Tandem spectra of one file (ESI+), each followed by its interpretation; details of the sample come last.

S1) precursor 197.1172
93.069:7[C7H9+] 95.049:7[C6H7O+] 107.085:19[C8H11+ loss of C3H6O3] 113.082:12 123.080:6[C8H11O+ loss of C3H6O2] 133.101:26[C10H13+ loss of CH2O2 + H2O] 135.117:45[C10H15+ loss of CH2O3] 137.060:11[C8H9O2+ loss of C3H8O] 137.082:7 137.096:10[C9H13O+ loss of C2H4O2] 151.075:8[C9H11O2+ loss of C2H6O] 151.112:8[C10H15O+ loss of CH2O2] 155.094:17 161.096:31[C11H13O+ loss of 2 H2O] 169.100:15 179.106:100[C11H15O2+ loss of H2O] 187.054:7 197.117:67[C11H17O3+ (precursor)]
Which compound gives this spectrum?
Formula C11H16O3, ion [M+H]+. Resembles Loliolide (CC1(C)CC(O)CC2(C)OC(=O)C=C12) but not peak for peak; possibly an isomer. Compound class: Organoheterocyclic compounds > Benzofurans. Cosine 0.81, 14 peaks. It comes off at 1599 s.

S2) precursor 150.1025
66.042:1 109.076:30[C6H9N2+ loss of C2H3N] 122.032:9 150.102:100[C8H12N3+ (precursor)]
Best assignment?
The ion is C8H12N3+. Confidence 0.99. It comes off at 1601 s.

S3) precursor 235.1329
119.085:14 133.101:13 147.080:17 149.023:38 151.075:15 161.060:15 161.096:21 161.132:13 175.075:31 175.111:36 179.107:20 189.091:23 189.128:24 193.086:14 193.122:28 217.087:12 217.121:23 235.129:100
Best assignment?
No annotation. It comes off at 1604 s.

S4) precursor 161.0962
58.035:1 68.049:1 91.054:3[C7H7+ loss of C4H6O] 93.044:4 105.033:2[C7H5O+ loss of C4H8] 105.070:13[C8H9+ loss of C3H4O] 115.054:2[C9H7+ loss of C2H6O] 117.070:2[C9H9+ loss of C2H4O] 119.060:2 119.085:5[C9H11+ loss of C2H2O] 120.055:5 121.064:2[C8H9O+ loss of C3H4] 133.065:10[C9H9O+ loss of C2H4] 133.101:14[C10H13+ loss of CO] 134.071:1 143.085:4[C11H11+ loss of H2O] 146.072:5[C10H10O+•] 161.096:100[C11H13O+ (precursor)]
Which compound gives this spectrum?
The ion is C11H13O+. Confidence 1.00. It comes off at 1605 s.

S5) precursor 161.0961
63.091:1 77.100:1 91.054:3[C7H7+ loss of C4H6O] 93.045:2 96.044:1 105.070:12[C8H9+ loss of C3H4O] 115.054:2[C9H7+ loss of C2H6O] 119.085:4[C9H11+ loss of C2H2O] 120.055:5 121.064:2[C8H9O+ loss of C3H4] 128.062:2[C10H8+•] 131.086:2[C10H11+ loss of CH2O] 133.064:9[C9H9O+ loss of C2H4] 133.101:15[C10H13+ loss of CO] 143.050:1 143.085:4[C11H11+ loss of H2O] 146.073:4[C10H10O+•] 161.096:100[C11H13O+ (precursor)]
What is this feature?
The ion is C11H13O+. Confidence 1.00. Possibly an in-source product of S3. It comes off at 1607 s.

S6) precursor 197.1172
107.085:25[C8H11+ loss of C3H6O3] 113.082:14 119.085:7[C9H11+ loss of C2H6O3] 133.101:29[C10H13+ loss of CH2O2 + H2O] 135.116:49[C10H15+ loss of CH2O3] 137.059:10[C8H9O2+ loss of C3H8O] 137.082:11 137.096:12[C9H13O+ loss of C2H4O2] 141.070:7 151.112:8[C10H15O+ loss of CH2O2] 155.085:13 155.092:10 161.096:30[C11H13O+ loss of 2 H2O] 169.101:19 179.106:100[C11H15O2+ loss of H2O] 182.108:7 187.054:10 197.116:78[C11H17O3+ (precursor)]
What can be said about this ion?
Tentative: Loliolide (C11H16O3, [M+H]+), CC1(C)CC(O)CC2(C)OC(=O)C=C12, or a close isomer. Compound class: Organoheterocyclic compounds > Benzofurans. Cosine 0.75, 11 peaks. It comes off at 1608 s.

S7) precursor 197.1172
107.085:28[C8H11+ loss of C3H6O3] 113.082:12 119.085:8[C9H11+ loss of C2H6O3] 133.101:32[C10H13+ loss of CH2O2 + H2O] 135.117:53[C10H15+ loss of CH2O3] 137.059:9[C8H9O2+ loss of C3H8O] 137.082:9 137.096:15[C9H13O+ loss of C2H4O2] 151.111:12[C10H15O+ loss of CH2O2] 155.095:17 161.096:27[C11H13O+ loss of 2 H2O] 165.091:7 169.064:8 169.101:19 179.106:100[C11H15O2+ loss of H2O] 182.107:9 187.055:9 197.117:84[C11H17O3+ (precursor)]
What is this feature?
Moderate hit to Loliolide, CC1(C)CC(O)CC2(C)OC(=O)C=C12; C11H16O3 as [M+H]+. The formula is firmer than the structure. Compound class: Benzofurans. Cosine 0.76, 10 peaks. It comes off at 1609 s.

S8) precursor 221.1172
119.085:14[C9H11+] 133.101:12[C10H13+ loss of C3H4O3] 137.082:19 147.080:19[C10H11O+ loss of C3H6O2] 147.117:20[C11H15+ loss of C2H2O3] 149.023:17[C8H5O3+ loss of C5H12] 161.096:48[C11H13O+ loss of C2H4O2] 161.132:12 165.054:15[C9H9O3+ loss of C4H8] 175.075:11[C11H11O2+ loss of C2H6O] 175.112:27[C12H15O+ loss of CH2O2] 175.147:15 179.069:16[C10H11O3+ loss of C3H6] 179.105:28 193.122:10[C12H17O2+ loss of CO] 203.070:12 203.106:17[C13H15O2+ loss of H2O] 221.116:100[C13H17O3+ (precursor)]
What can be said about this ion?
The ion is C13H17O3+. Confidence 1.00. It comes off at 1610 s.

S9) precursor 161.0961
73.901:1 78.022:1 91.054:4[C7H7+ loss of C4H6O] 93.045:2 94.037:1 105.070:10[C8H9+ loss of C3H4O] 117.070:2[C9H9+ loss of C2H4O] 119.085:6[C9H11+ loss of C2H2O] 120.056:5[C8H8O+•] 121.064:2[C8H9O+ loss of C3H4] 128.062:2[C10H8+•] 133.065:8[C9H9O+ loss of C2H4] 133.101:16[C10H13+ loss of CO] 138.006:1 143.086:4[C11H11+ loss of H2O] 146.073:5[C10H10O+•] 156.873:1 161.096:100[C11H13O+ (precursor)]
Annotation?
The ion is C11H13O+. Confidence 1.00. It comes off at 1615 s.

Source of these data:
Source given for the study: environmental samples
MS platform: Q Exactive
Preparation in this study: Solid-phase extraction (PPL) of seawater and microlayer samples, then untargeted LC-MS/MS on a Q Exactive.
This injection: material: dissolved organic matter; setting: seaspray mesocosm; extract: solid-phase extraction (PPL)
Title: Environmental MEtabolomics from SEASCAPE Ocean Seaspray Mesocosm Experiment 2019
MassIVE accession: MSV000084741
